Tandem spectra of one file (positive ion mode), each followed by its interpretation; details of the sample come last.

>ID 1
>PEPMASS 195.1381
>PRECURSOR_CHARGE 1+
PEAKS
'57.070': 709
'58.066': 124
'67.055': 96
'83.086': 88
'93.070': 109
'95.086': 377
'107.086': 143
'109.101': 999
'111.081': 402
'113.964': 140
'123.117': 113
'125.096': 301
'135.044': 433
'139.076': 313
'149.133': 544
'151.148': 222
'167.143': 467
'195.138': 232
Composition C12H19O2+; not identified further. It comes off at 221 s.
Annotated peaks: 57.070 = C4H9+ (C8H10O2 lost); 67.055 = C5H7+ (C7H12O2 lost); 83.086 = C6H11+ (C6H8O2 lost); 93.070 = C7H9+ (C5H10O2 lost); 95.086 = C7H11+ (C5H8O2 lost); 107.086 = C8H11+ (C4H8O2 lost); 109.101 = C8H13+ (C4H6O2 lost); 111.081 = C7H11O+ (C5H8O lost); 123.117 = C9H15+ (C3H4O2 lost); 125.096 = C8H13O+ (C4H6O lost); 139.076 = C8H11O2+ (C4H8 lost); 149.133 = C11H17+ (CH2O2 lost); 151.148 = C11H19+ (CO2 lost); 167.143 = C11H19O+ (CO lost); 195.138 = C12H19O2+ (precursor)

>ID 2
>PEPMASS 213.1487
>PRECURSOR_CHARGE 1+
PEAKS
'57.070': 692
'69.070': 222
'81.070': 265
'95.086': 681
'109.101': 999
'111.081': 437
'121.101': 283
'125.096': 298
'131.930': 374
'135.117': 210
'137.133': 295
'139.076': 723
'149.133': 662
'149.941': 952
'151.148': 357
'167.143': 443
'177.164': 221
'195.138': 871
Likely formula C12H20O3 ([M+H]+, ion C12H21O3+). It comes off at 222 s.
Annotated peaks: 57.070 = C4H9+ (C8H12O3 lost); 69.070 = C5H9+ (C7H12O3 lost); 81.070 = C6H9+ (C6H12O3 lost); 95.086 = C7H11+ (C5H10O3 lost); 109.101 = C8H13+ (C4H8O3 lost); 111.081 = C7H11O+ (C5H10O2 lost); 121.101 = C9H13+ (C3H8O3 lost); 125.096 = C8H13O+ (C4H8O2 lost); 135.117 = C10H15+ (C2H6O3 lost); 137.133 = C10H17+ (C2H4O3 lost); 139.076 = C8H11O2+ (C4H10O lost); 149.133 = C11H17+ (CH2O2 + H2O lost); 151.148 = C11H19+ (CH2O3 lost); 167.143 = C11H19O+ (CH2O2 lost); 195.138 = C12H19O2+ (H2O lost)

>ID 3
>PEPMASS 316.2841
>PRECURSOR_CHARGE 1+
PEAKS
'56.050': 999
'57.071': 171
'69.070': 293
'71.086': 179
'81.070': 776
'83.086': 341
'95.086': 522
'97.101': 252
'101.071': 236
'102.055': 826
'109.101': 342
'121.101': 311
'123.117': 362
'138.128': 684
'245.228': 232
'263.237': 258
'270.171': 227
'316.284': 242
Composition C18H38NO3+; not identified further. It comes off at 222 s.
Annotated peaks: 57.071 = C4H9+; 69.070 = C5H9+; 71.086 = C5H11+; 81.070 = C6H9+; 83.086 = C6H11+; 95.086 = C7H11+; 97.101 = C7H13+; 109.101 = C8H13+; 121.101 = C9H13+ (C9H25NO3 lost); 123.117 = C9H15+ (C9H23NO3 lost); 245.228 = C18H29+ (H9NO3 lost); 263.237 = C18H31O+ (2 H2O + NH3 lost); 316.284 = C18H38NO3+ (precursor)

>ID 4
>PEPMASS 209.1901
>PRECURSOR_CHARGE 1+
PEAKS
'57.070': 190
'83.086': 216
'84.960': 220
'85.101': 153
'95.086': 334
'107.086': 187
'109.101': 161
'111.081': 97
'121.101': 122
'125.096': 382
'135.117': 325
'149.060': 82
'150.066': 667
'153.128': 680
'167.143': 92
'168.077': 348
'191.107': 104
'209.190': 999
Composition C14H25O+; not identified further. It comes off at 224 s.
Possible structures for C14H26O2 [M+H-H2O]+ (probability): 2,4,7,9-Tetramethyl-5-decyne-4,7-diol, CC(C)CC(C)(O)C#CC(C)(O)CC(C)C: 29%; not listed: 71%
Annotated peaks: 57.070 = C4H9+ (C10H16O lost); 83.086 = C6H11+ (C8H14O lost); 85.101 = C6H13+ (C8H12O lost); 95.086 = C7H11+ (C7H14O lost); 107.086 = C8H11+ (C6H14O lost); 109.101 = C8H13+ (C6H12O lost); 111.081 = C7H11O+ (C7H14 lost); 121.101 = C9H13+ (C5H12O lost); 125.096 = C8H13O+ (C6H12 lost); 135.117 = C10H15+ (C4H10O lost); 153.128 = C10H17O+ (C4H8 lost); 167.143 = C11H19O+ (C3H6 lost); 209.190 = C14H25O+ (precursor)

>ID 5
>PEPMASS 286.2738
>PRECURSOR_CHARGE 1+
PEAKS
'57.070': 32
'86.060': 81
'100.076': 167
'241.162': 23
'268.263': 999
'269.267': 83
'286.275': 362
Likely formula C17H35NO2 ([M+H]+, ion C17H36NO2+). It comes off at 228 s.
Annotated peaks: 86.060 = C4H8NO+; 100.076 = C5H10NO+ (C12H26O lost); 268.263 = C17H34NO+ (H2O lost); 286.275 = C17H36NO2+ (precursor)

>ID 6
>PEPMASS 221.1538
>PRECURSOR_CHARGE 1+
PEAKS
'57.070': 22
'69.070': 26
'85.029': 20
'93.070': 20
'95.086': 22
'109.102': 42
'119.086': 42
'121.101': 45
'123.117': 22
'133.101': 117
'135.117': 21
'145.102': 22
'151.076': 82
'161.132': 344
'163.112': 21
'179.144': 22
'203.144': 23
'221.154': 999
Composition C14H21O2+; not identified further. It comes off at 229 s.
Annotated peaks: 57.070 = C4H9+ (C10H12O2 lost); 69.070 = C5H9+ (C9H12O2 lost); 85.029 = C4H5O2+ (C10H16 lost); 93.070 = C7H9+ (C7H12O2 lost); 95.086 = C7H11+ (C7H10O2 lost); 109.102 = C8H13+ (C6H8O2 lost); 119.086 = C9H11+ (C5H10O2 lost); 121.101 = C9H13+ (C5H8O2 lost); 123.117 = C9H15+ (C5H6O2 lost); 133.101 = C10H13+ (C4H8O2 lost); 135.117 = C10H15+ (C4H6O2 lost); 145.102 = C11H13+ (C3H8O2 lost); 151.076 = C9H11O2+ (C5H10 lost); 161.132 = C12H17+ (C2H4O2 lost); 163.112 = C11H15O+ (C3H6O lost); 179.144 = C12H19O+ (C2H2O lost); 203.144 = C14H19O+ (H2O lost); 221.154 = C14H21O2+ (precursor)

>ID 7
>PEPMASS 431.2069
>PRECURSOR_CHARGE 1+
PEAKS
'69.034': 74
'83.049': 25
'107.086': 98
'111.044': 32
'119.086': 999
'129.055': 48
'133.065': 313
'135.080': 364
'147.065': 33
Tentative composition C24H31O7+. It comes off at 230 s.
Annotated peaks: 69.034 = C4H5O+; 107.086 = C8H11+; 119.086 = C9H11+; 129.055 = C6H9O3+; 133.065 = C9H9O+; 135.080 = C9H11O+

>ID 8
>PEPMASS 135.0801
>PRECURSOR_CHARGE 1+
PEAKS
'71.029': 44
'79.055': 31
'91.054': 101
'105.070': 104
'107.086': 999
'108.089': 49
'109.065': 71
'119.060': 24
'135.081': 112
Composition C9H11O+; not identified further. Class: Benzene and substituted derivatives. Possibly formed in the source. It comes off at 231 s.
Annotated peaks: 91.054 = C7H7+ (C2H4O lost); 105.070 = C8H9+ (CH2O lost); 107.086 = C8H11+ (CO lost); 109.065 = C7H9O+ (C2H2 lost); 135.081 = C9H11O+ (precursor)

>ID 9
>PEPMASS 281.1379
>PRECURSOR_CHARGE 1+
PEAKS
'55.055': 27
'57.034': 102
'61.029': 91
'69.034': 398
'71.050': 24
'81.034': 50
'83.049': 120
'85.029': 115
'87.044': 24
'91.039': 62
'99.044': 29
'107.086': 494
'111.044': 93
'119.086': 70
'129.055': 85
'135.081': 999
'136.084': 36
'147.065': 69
Composition C15H21O5+; not identified further. It comes off at 232 s.
Possible structures for C15H22O6 [M+H-H2O]+ (probability): Cc1ccc(C2OC(CO)C(O)C(C(O)CO)O2)cc1C: 27%; Cc1ccc(C2OCC(O)C(C(O)C(O)CO)O2)cc1C: 9%; Cc1ccc(C2OCC(O)C(C(O)C(O)CO)O2)c(C)c1: 7%; not listed: 57%
Annotated peaks: 57.034 = C3H5O+; 61.029 = C2H5O2+; 69.034 = C4H5O+; 81.034 = C5H5O+; 83.049 = C5H7O+ (C10H14O4 lost); 85.029 = C4H5O2+ (C11H16O3 lost); 91.039 = C3H7O3+ (C12H14O2 lost); 107.086 = C8H11+ (C7H10O5 lost); 111.044 = C6H7O2+ (C9H14O3 lost); 119.086 = C9H11+ (C6H10O5 lost); 129.055 = C6H9O3+ (C9H12O2 lost); 135.081 = C9H11O+ (C6H10O4 lost); 147.065 = C6H11O4+ (C9H10O lost)

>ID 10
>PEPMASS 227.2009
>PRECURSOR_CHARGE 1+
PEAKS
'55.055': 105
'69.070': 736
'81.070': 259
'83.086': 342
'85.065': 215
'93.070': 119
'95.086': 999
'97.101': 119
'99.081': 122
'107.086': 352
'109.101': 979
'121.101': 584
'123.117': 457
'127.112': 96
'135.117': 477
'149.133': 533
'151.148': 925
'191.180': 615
Likely formula C14H26O2 ([M+H]+, ion C14H27O2+). It comes off at 233 s.
Annotated peaks: 55.055 = C4H7+ (C10H20O2 lost); 69.070 = C5H9+ (C9H18O2 lost); 81.070 = C6H9+ (C8H18O2 lost); 83.086 = C6H11+ (C8H16O2 lost); 85.065 = C5H9O+ (C9H18O lost); 93.070 = C7H9+ (C7H18O2 lost); 95.086 = C7H11+ (C7H16O2 lost); 97.101 = C7H13+ (C7H14O2 lost); 99.081 = C6H11O+ (C8H16O lost); 107.086 = C8H11+ (C6H16O2 lost); 109.101 = C8H13+ (C6H14O2 lost); 121.101 = C9H13+ (C5H14O2 lost); 123.117 = C9H15+ (C5H12O2 lost); 127.112 = C8H15O+ (C6H12O lost); 149.133 = C11H17+ (C3H10O2 lost); 151.148 = C11H19+ (C3H8O2 lost); 191.180 = C14H23+ (2 H2O lost)

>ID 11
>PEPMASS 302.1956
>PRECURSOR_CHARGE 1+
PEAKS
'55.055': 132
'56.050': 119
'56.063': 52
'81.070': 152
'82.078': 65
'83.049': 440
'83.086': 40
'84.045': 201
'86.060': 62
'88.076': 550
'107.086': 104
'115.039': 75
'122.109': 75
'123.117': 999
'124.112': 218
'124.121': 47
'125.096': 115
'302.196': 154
Likely formula C15H27NO5 ([M+H]+, ion C15H28NO5+). It comes off at 233 s.
Possible structures for C15H27NO5 [M+H]+ (probability): CON1C(C)(C)CC(OC(=O)CCCC(=O)O)CC1(C)C: 18%; not listed: 82%
Annotated peaks: 55.055 = C4H7+; 56.050 = C3H6N+; 81.070 = C6H9+; 83.049 = C5H7O+; 84.045 = C4H6NO+; 86.060 = C4H8NO+; 88.076 = C4H10NO+; 107.086 = C8H11+ (C7H17NO5 lost); 115.039 = C5H7O3+ (C10H21NO2 lost); 123.117 = C9H15+ (C6H13NO5 lost); 124.112 = C8H14N+ (C7H14O5 lost); 125.096 = C8H13O+ (C7H15NO4 lost); 302.196 = C15H28NO5+ (precursor)

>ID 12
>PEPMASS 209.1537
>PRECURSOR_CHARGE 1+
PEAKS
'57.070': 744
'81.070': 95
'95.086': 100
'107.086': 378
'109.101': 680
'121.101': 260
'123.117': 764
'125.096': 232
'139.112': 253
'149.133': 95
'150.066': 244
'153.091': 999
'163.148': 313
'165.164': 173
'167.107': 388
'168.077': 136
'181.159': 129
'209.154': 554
Composition C13H21O2+; not identified further. It comes off at 235 s.
Annotated peaks: 57.070 = C4H9+ (C9H12O2 lost); 81.070 = C6H9+ (C7H12O2 lost); 95.086 = C7H11+ (C6H10O2 lost); 107.086 = C8H11+ (C5H10O2 lost); 109.101 = C8H13+ (C5H8O2 lost); 121.101 = C9H13+ (C4H8O2 lost); 123.117 = C9H15+ (C4H6O2 lost); 125.096 = C8H13O+ (C5H8O lost); 139.112 = C9H15O+ (C4H6O lost); 149.133 = C11H17+ (C2H4O2 lost); 153.091 = C9H13O2+ (C4H8 lost); 163.148 = C12H19+ (CH2O2 lost); 165.164 = C12H21+ (CO2 lost); 167.107 = C10H15O2+ (C3H6 lost); 181.159 = C12H21O+ (CO lost); 209.154 = C13H21O2+ (precursor)

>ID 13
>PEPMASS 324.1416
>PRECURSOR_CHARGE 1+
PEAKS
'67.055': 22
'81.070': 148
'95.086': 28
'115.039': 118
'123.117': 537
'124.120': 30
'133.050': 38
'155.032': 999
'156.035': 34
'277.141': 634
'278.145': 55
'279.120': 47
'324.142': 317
Likely formula C14H23NO6 ([M+Na]+, ion C14H23NNaO6+). Class: Fatty Acyls. It comes off at 235 s.
Annotated peaks: 81.070 = C6H9+; 115.039 = C5H7O3+; 123.117 = C9H15+; 155.032 = C5H8NaO4+ (C9H15NO2 lost); 279.120 = C13H20NaO5+ (CH3NO lost); 324.142 = C14H23NNaO6+ (precursor)

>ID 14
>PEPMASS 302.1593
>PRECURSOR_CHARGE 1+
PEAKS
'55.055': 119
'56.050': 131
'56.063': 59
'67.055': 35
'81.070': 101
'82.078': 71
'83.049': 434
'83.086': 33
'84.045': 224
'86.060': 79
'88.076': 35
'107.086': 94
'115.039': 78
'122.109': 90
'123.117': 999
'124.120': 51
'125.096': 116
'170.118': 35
Composition C14H24NO6+; not identified further. It comes off at 236 s.
Annotated peaks: 55.055 = C4H7+; 56.050 = C3H6N+; 81.070 = C6H9+; 83.049 = C5H7O+; 84.045 = C4H6NO+; 86.060 = C4H8NO+; 107.086 = C8H11+ (C6H13NO6 lost); 115.039 = C5H7O3+ (C9H17NO3 lost); 123.117 = C9H15+ (C5H9NO6 lost); 125.096 = C8H13O+ (C6H11NO5 lost)

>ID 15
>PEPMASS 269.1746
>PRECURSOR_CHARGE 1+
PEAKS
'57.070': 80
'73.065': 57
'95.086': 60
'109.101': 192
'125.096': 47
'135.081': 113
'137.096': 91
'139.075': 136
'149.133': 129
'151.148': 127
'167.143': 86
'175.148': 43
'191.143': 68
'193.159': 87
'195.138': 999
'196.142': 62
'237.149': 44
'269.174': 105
Likely formula C15H24O4 ([M+H]+, ion C15H25O4+). It comes off at 237 s.
Annotated peaks: 57.070 = C4H9+; 73.065 = C4H9O+ (C11H16O3 lost); 95.086 = C7H11+ (C8H14O4 lost); 109.101 = C8H13+ (C7H12O4 lost); 125.096 = C8H13O+ (C7H12O3 lost); 135.081 = C9H11O+ (C6H14O3 lost); 137.096 = C9H13O+ (C6H12O3 lost); 139.075 = C8H11O2+ (C7H14O2 lost); 149.133 = C11H17+ (C4H8O4 lost); 151.148 = C11H19+ (C4H6O4 lost); 167.143 = C11H19O+ (C4H6O3 lost); 175.148 = C13H19+ (C2H6O4 lost); 191.143 = C13H19O+ (C2H6O3 lost); 193.159 = C13H21O+ (C2H4O3 lost); 195.138 = C12H19O2+ (C3H6O2 lost); 237.149 = C14H21O3+ (CH4O lost); 269.174 = C15H25O4+ (precursor)

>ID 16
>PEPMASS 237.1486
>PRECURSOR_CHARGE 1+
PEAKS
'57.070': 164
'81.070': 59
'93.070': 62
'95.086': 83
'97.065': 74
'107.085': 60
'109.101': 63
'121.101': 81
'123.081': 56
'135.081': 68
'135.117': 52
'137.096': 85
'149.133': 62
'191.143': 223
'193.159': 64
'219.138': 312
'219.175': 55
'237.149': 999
Likely formula C14H20O3 ([M+H]+, ion C14H21O3+). It comes off at 238 s.
Annotated peaks: 57.070 = C4H9+ (C10H12O3 lost); 81.070 = C6H9+ (C8H12O3 lost); 93.070 = C7H9+ (C7H12O3 lost); 95.086 = C7H11+ (C7H10O3 lost); 97.065 = C6H9O+ (C8H12O2 lost); 107.085 = C8H11+ (C6H10O3 lost); 109.101 = C8H13+ (C6H8O3 lost); 121.101 = C9H13+ (C5H8O3 lost); 123.081 = C8H11O+ (C6H10O2 lost); 135.081 = C9H11O+ (C5H10O2 lost); 135.117 = C10H15+ (C4H6O3 lost); 137.096 = C9H13O+ (C5H8O2 lost); 149.133 = C11H17+ (C3H4O3 lost); 191.143 = C13H19O+ (CH2O2 lost); 193.159 = C13H21O+ (CO2 lost); 219.138 = C14H19O2+ (H2O lost); 237.149 = C14H21O3+ (precursor)

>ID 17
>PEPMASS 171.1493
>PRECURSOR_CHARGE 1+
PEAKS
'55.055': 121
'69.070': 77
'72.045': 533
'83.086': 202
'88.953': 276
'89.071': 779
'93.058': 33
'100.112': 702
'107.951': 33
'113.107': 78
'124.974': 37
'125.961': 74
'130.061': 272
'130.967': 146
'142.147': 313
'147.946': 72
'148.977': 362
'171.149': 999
Likely formula C9H18N2O ([M+H]+, ion C9H19N2O+). It comes off at 239 s.
Possible structures for C9H18N2O [M+H]+ (probability): 3-Cyclohexyl-1,1-dimethylurea, CN(C)C(=O)NC1CCCCC1: 33%; 1-Cyclohexyl-3-ethylurea, CCNC(=O)NC1CCCCC1: 4%; not listed: 63%
Annotated peaks: 55.055 = C4H7+ (C5H12N2O lost); 69.070 = C5H9+ (C4H10N2O lost); 72.045 = C3H6NO+ (C6H13N lost); 83.086 = C6H11+ (C3H8N2O lost); 89.071 = C3H9N2O+ (C6H10 lost); 100.112 = C6H14N+ (C3H5NO lost); 113.107 = C6H13N2+ (C3H6O lost); 171.149 = C9H19N2O+ (precursor)

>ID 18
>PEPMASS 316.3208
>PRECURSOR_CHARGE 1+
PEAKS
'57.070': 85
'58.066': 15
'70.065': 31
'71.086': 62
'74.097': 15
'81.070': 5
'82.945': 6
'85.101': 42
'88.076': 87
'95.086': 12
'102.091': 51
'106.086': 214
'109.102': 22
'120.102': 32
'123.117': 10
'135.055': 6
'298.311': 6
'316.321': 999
Composition C19H42NO2+; not identified further. It comes off at 240 s.
Annotated peaks: 57.070 = C4H9+; 71.086 = C5H11+; 85.101 = C6H13+; 95.086 = C7H11+; 109.102 = C8H13+; 123.117 = C9H15+ (C10H27NO2 lost); 316.321 = C19H42NO2+ (precursor)

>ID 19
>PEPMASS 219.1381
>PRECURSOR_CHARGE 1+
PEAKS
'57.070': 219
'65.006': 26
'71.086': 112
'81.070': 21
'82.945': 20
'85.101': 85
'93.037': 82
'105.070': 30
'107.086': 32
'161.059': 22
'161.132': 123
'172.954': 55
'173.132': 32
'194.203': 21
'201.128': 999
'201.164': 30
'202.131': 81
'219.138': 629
Composition C14H19O2+; not identified further. Co-elutes with scan 16, which gives this ion as a fragment: possibly formed in the source. It comes off at 241 s.
Annotated peaks: 57.070 = C4H9+ (C10H10O2 lost); 71.086 = C5H11+ (C9H8O2 lost); 85.101 = C6H13+ (C8H6O2 lost); 161.132 = C12H17+ (C2H2O2 lost); 201.128 = C14H17O+ (H2O lost); 219.138 = C14H19O2+ (precursor)

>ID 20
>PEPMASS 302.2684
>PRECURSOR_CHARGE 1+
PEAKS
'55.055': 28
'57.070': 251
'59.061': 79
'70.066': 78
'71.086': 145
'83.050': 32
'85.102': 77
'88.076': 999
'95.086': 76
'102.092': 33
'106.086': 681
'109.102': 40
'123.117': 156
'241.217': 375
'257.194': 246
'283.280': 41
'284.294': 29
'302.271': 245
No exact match. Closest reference: Lauryl diethanolamide, CCCCCCCCCCCC(=O)N(CCO)CCO ([M+H]+ 288.2533), shifted by +14.0157 (+CH2). Likely C17H35NO3, observed as [M+H]+. The formula is firmer than the structure. It comes off at 242 s.
Annotated peaks: 55.055 = C4H7+; 57.070 = C4H9+; 70.066 = C4H8N+; 71.086 = C5H11+; 85.102 = C6H13+; 88.076 = C4H10NO+; 95.086 = C7H11+; 102.092 = C5H12NO+; 106.086 = C4H12NO2+ (C13H24O lost); 109.102 = C8H13+ (C9H23NO3 lost); 123.117 = C9H15+ (C8H21NO3 lost); 241.217 = C15H29O2+ (C2H7NO lost); 302.271 = C17H36NO3+ (precursor)

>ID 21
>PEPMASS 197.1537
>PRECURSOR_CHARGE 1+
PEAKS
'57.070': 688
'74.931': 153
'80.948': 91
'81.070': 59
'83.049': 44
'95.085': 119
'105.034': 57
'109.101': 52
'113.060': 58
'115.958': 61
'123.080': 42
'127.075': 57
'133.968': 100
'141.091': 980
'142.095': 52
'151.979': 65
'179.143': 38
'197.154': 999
Likely formula C12H20O2 ([M+H]+, ion C12H21O2+). It comes off at 242 s.
Annotated peaks: 57.070 = C4H9+ (C8H12O2 lost); 81.070 = C6H9+ (C6H12O2 lost); 83.049 = C5H7O+ (C7H14O lost); 95.085 = C7H11+ (C5H10O2 lost); 109.101 = C8H13+ (C4H8O2 lost); 113.060 = C6H9O2+ (C6H12 lost); 123.080 = C8H11O+ (C4H10O lost); 127.075 = C7H11O2+ (C5H10 lost); 141.091 = C8H13O2+ (C4H8 lost); 197.154 = C12H21O2+ (precursor)

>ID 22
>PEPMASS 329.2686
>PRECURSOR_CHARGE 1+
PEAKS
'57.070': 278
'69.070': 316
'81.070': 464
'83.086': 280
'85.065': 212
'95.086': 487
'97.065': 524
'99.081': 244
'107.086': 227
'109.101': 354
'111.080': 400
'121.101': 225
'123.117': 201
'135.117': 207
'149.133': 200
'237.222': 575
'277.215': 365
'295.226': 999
Likely formula C19H36O4 ([M+H]+, ion C19H37O4+). Class: Glycerolipids. It comes off at 245 s.
Annotated peaks: 57.070 = C4H9+; 69.070 = C5H9+; 81.070 = C6H9+; 83.086 = C6H11+; 85.065 = C5H9O+; 95.086 = C7H11+; 97.065 = C6H9O+; 99.081 = C6H11O+; 107.086 = C8H11+; 109.101 = C8H13+; 111.080 = C7H11O+; 121.101 = C9H13+; 123.117 = C9H15+; 135.117 = C10H15+ (C9H22O4 lost); 149.133 = C11H17+ (C8H20O4 lost); 237.222 = C16H29O+ (C3H8O3 lost); 277.215 = C18H29O2+ (CH8O2 lost); 295.226 = C18H31O3+ (CH6O lost)

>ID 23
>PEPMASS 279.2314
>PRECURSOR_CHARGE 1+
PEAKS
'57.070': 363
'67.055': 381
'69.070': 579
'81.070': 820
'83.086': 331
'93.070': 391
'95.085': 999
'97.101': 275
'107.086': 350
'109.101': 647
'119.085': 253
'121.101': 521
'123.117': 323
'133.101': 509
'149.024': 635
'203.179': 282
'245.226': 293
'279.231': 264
Composition C18H31O2+; not identified further. Class: Fatty Acyls. It comes off at 246 s.
Annotated peaks: 57.070 = C4H9+; 67.055 = C5H7+; 69.070 = C5H9+; 81.070 = C6H9+ (C12H22O2 lost); 83.086 = C6H11+ (C12H20O2 lost); 93.070 = C7H9+ (C11H22O2 lost); 95.085 = C7H11+ (C11H20O2 lost); 97.101 = C7H13+ (C11H18O2 lost); 107.086 = C8H11+ (C10H20O2 lost); 109.101 = C8H13+ (C10H18O2 lost); 119.085 = C9H11+ (C9H20O2 lost); 121.101 = C9H13+ (C9H18O2 lost); 123.117 = C9H15+ (C9H16O2 lost); 133.101 = C10H13+ (C8H18O2 lost); 203.179 = C15H23+ (C3H8O2 lost); 279.231 = C18H31O2+ (precursor)

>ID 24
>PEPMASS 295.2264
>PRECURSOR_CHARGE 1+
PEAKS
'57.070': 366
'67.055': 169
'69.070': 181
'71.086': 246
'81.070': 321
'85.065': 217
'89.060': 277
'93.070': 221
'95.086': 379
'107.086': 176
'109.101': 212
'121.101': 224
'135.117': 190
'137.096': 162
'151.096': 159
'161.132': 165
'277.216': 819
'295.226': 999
Composition C18H31O3+; not identified further. It comes off at 246 s.
Annotated peaks: 57.070 = C4H9+; 67.055 = C5H7+; 69.070 = C5H9+; 71.086 = C5H11+; 81.070 = C6H9+; 85.065 = C5H9O+; 93.070 = C7H9+; 95.086 = C7H11+; 107.086 = C8H11+ (C10H20O3 lost); 109.101 = C8H13+ (C10H18O3 lost); 121.101 = C9H13+ (C9H18O3 lost); 135.117 = C10H15+ (C8H16O3 lost); 137.096 = C9H13O+ (C9H18O2 lost); 161.132 = C12H17+ (C6H14O3 lost); 277.216 = C18H29O2+ (H2O lost); 295.226 = C18H31O3+ (precursor)

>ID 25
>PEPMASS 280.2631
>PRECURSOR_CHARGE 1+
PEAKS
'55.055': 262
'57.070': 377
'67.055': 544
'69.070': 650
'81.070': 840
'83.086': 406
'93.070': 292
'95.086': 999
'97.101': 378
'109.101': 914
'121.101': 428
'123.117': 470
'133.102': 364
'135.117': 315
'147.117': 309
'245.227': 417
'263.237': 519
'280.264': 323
Composition C18H34NO+; not identified further. Class: Fatty Acyls. It comes off at 247 s.
Annotated peaks: 55.055 = C4H7+; 57.070 = C4H9+; 67.055 = C5H7+; 69.070 = C5H9+; 81.070 = C6H9+ (C12H25NO lost); 83.086 = C6H11+ (C12H23NO lost); 93.070 = C7H9+ (C11H25NO lost); 95.086 = C7H11+ (C11H23NO lost); 97.101 = C7H13+ (C11H21NO lost); 109.101 = C8H13+ (C10H21NO lost); 121.101 = C9H13+ (C9H21NO lost); 123.117 = C9H15+ (C9H19NO lost); 133.102 = C10H13+ (C8H21NO lost); 135.117 = C10H15+ (C8H19NO lost); 147.117 = C11H15+ (C7H19NO lost); 245.227 = C18H29+ (H2O + NH3 lost); 263.237 = C18H31O+ (NH3 lost); 280.264 = C18H34NO+ (precursor)

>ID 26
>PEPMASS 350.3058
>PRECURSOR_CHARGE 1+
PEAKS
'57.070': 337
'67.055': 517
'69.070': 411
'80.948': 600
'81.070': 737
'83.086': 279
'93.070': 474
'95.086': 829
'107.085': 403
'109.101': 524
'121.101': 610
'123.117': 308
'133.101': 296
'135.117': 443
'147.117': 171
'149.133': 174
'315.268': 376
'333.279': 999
Composition C22H40NO2+; not identified further. It comes off at 250 s.
Annotated peaks: 57.070 = C4H9+; 67.055 = C5H7+; 69.070 = C5H9+; 81.070 = C6H9+; 83.086 = C6H11+; 93.070 = C7H9+; 95.086 = C7H11+; 107.085 = C8H11+; 109.101 = C8H13+; 121.101 = C9H13+; 123.117 = C9H15+; 133.101 = C10H13+; 135.117 = C10H15+; 147.117 = C11H15+; 149.133 = C11H17+; 315.268 = C22H35O+ (H2O + NH3 lost); 333.279 = C22H37O2+ (NH3 lost)

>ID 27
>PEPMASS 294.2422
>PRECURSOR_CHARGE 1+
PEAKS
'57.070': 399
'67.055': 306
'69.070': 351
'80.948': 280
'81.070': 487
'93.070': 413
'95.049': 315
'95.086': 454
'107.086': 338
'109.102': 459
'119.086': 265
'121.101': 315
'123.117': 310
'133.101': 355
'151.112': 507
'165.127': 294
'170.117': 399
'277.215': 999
Composition C18H32NO2+; not identified further. It comes off at 250 s.
Annotated peaks: 57.070 = C4H9+; 67.055 = C5H7+; 69.070 = C5H9+; 81.070 = C6H9+; 93.070 = C7H9+; 95.049 = C6H7O+ (C12H25NO lost); 95.086 = C7H11+ (C11H21NO2 lost); 107.086 = C8H11+ (C10H21NO2 lost); 109.102 = C8H13+ (C10H19NO2 lost); 119.086 = C9H11+ (C9H21NO2 lost); 121.101 = C9H13+ (C9H19NO2 lost); 123.117 = C9H15+ (C9H17NO2 lost); 133.101 = C10H13+ (C8H19NO2 lost); 151.112 = C10H15O+ (C8H17NO lost); 165.127 = C11H17O+ (C7H15NO lost); 170.117 = C9H16NO2+ (C9H16 lost); 277.215 = C18H29O2+ (NH3 lost)

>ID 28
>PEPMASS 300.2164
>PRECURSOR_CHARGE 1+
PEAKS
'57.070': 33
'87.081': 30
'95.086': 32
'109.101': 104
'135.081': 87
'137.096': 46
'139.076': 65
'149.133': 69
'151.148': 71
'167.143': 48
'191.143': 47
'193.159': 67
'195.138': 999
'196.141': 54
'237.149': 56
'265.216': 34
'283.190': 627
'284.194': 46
Likely formula C16H26O4 ([M+NH4]+, ion C16H30NO4+). It comes off at 251 s.
Annotated peaks: 109.101 = C8H13+ (C8H17NO4 lost); 135.081 = C9H11O+ (C7H19NO3 lost); 137.096 = C9H13O+ (C7H17NO3 lost); 139.076 = C8H11O2+ (C8H19NO2 lost); 149.133 = C11H17+ (C5H13NO4 lost); 151.148 = C11H19+ (C5H11NO4 lost); 167.143 = C11H19O+ (C5H11NO3 lost); 191.143 = C13H19O+ (C3H11NO3 lost); 193.159 = C13H21O+ (C3H9NO3 lost); 195.138 = C12H19O2+ (C4H11NO2 lost); 237.149 = C14H21O3+ (C2H9NO lost); 283.190 = C16H27O4+ (NH3 lost)

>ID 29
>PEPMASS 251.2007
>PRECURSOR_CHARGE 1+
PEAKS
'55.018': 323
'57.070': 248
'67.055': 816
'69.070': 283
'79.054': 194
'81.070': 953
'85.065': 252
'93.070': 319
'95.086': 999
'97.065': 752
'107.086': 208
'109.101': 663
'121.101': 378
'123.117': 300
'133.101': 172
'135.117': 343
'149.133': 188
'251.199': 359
Composition C16H27O2+; not identified further. It comes off at 252 s.
Annotated peaks: 55.018 = C3H3O+ (C13H24O lost); 57.070 = C4H9+ (C12H18O2 lost); 67.055 = C5H7+ (C11H20O2 lost); 69.070 = C5H9+ (C11H18O2 lost); 79.054 = C6H7+ (C10H20O2 lost); 81.070 = C6H9+ (C10H18O2 lost); 85.065 = C5H9O+ (C11H18O lost); 93.070 = C7H9+ (C9H18O2 lost); 95.086 = C7H11+ (C9H16O2 lost); 97.065 = C6H9O+ (C10H18O lost); 107.086 = C8H11+ (C8H16O2 lost); 109.101 = C8H13+ (C8H14O2 lost); 121.101 = C9H13+ (C7H14O2 lost); 123.117 = C9H15+ (C7H12O2 lost); 133.101 = C10H13+ (C6H14O2 lost); 135.117 = C10H15+ (C6H12O2 lost); 149.133 = C11H17+ (C5H10O2 lost); 251.199 = C16H27O2+ (precursor)

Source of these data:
Source given for the study: environmental samples
Instrument: Q Exactive
Preparation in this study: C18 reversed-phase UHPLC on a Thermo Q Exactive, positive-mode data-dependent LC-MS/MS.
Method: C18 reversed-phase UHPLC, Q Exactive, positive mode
Dataset: EMP 500 Metabolomics
Tags: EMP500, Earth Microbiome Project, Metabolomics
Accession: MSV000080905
